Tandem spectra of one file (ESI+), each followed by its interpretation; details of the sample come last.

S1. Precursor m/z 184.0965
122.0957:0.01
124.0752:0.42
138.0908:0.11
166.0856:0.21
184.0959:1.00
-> Fragment formulas: 166.0856 C9H12NO2+, 138.0908 C8H12NO+, 124.0752 C7H10NO+. Ion C9H14NO3+, likely [M+H]+ of C9H13NO3; structure open. Confidence 0.90. tR 209 s.
Structure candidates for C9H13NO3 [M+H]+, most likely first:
CC1(C)OC(=O)C2C(=O)NCCC21 7%
O=C(O)CC12CCCN1C(=O)CC2 (in silico) 4%
not listed 89%

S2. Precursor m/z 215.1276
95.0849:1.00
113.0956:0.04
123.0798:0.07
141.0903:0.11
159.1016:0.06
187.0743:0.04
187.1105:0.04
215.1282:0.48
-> Fragments: 141.0903 C8H13O2+, 123.0798 C8H11O+, 95.0849 C7H11+. Ion C11H19O4+, likely [M+H]+ of C11H18O4; structure open. Confidence 0.87. tR 213 s.

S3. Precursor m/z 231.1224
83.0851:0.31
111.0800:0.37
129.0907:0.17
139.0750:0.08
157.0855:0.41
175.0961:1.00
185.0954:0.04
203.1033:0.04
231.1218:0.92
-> Fragment formulas: 175.0961 C8H15O4+, 157.0855 C8H13O3+. The ion is C11H19O5+. Confidence 0.99. tR 218 s.
Structure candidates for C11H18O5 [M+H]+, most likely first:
8-(oxiran-2-ylmethoxy)-8-oxooctanoic acid, O=C(O)CCCCCCC(=O)OCC1CO1 24%
O=C1CCCCCCC(=O)OC(CO)CO1 (in silico) 3%
not listed 73%

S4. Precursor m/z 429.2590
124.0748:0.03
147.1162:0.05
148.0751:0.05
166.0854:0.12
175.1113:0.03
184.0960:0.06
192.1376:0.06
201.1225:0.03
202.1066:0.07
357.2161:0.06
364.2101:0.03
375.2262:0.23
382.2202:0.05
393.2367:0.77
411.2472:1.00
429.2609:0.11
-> Assigned ions: 411.2472 C21H35N2O6+, 393.2367 C21H33N2O5+, 375.2262 C21H31N2O4+. Ion C21H37N2O7+, likely [M+H]+ of C21H36N2O7; structure open. Confidence 0.95. tR 218 s.

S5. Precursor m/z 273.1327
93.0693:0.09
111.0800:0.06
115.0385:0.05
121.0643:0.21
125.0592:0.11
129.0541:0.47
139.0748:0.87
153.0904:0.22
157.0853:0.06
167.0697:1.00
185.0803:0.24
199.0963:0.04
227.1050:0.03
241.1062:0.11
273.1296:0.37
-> Fragments: 185.0803 C9H13O4+, 167.0697 C9H11O3+, 139.0748 C8H11O2+, 129.0541 C6H9O3+. The ion is C13H21O6+. Confidence 0.94. tR 225 s.

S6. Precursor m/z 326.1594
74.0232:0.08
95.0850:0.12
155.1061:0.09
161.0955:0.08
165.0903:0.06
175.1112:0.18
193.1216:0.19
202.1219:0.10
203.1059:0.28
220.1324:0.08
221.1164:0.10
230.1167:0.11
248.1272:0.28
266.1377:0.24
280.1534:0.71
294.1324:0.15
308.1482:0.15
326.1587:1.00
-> Fragment formulas: 280.1534 C15H22NO4+, 266.1377 C14H20NO4+, 248.1272 C14H18NO3+, 203.1059 C13H15O2+. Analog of 3-Pyrrolidineacetic acid, 2-carboxy-4-[(1Z,3E,5R)-5-carboxy-1-methyl-1,3-hexadien-1-yl]-, (2S,3S,4S)- (CC(=CC=CC(C)C(=O)O)C1CNC(C(=O)O)C1CC(=O)O); mass difference +14.0157, +CH2. Likely C16H23NO6, observed as [M+H]+. Treat the relationship as a lead only. tR 226 s.

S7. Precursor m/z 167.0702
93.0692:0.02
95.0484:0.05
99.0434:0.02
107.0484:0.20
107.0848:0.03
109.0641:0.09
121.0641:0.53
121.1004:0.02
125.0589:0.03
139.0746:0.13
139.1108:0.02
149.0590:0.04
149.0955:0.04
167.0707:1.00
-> The ion is C9H11O3+. Confidence 1.00. tR 236 s.

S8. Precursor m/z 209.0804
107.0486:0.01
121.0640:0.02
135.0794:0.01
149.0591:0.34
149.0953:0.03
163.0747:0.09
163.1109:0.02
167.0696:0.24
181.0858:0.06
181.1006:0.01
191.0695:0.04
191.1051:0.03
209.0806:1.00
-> The ion is C11H13O4+. Confidence 1.00. tR 238 s.

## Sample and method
Source given for the study: environmental samples
Mass spectrometer: LTQ Orbitrap Elite
Extract: PPL solid-phase extraction
Setting: surf zone
Material: seawater or river water
Site: Imperial Beach
Method: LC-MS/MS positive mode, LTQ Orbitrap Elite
Latitude and longitude as deposited: 32.58 N, 117.13 W
Project: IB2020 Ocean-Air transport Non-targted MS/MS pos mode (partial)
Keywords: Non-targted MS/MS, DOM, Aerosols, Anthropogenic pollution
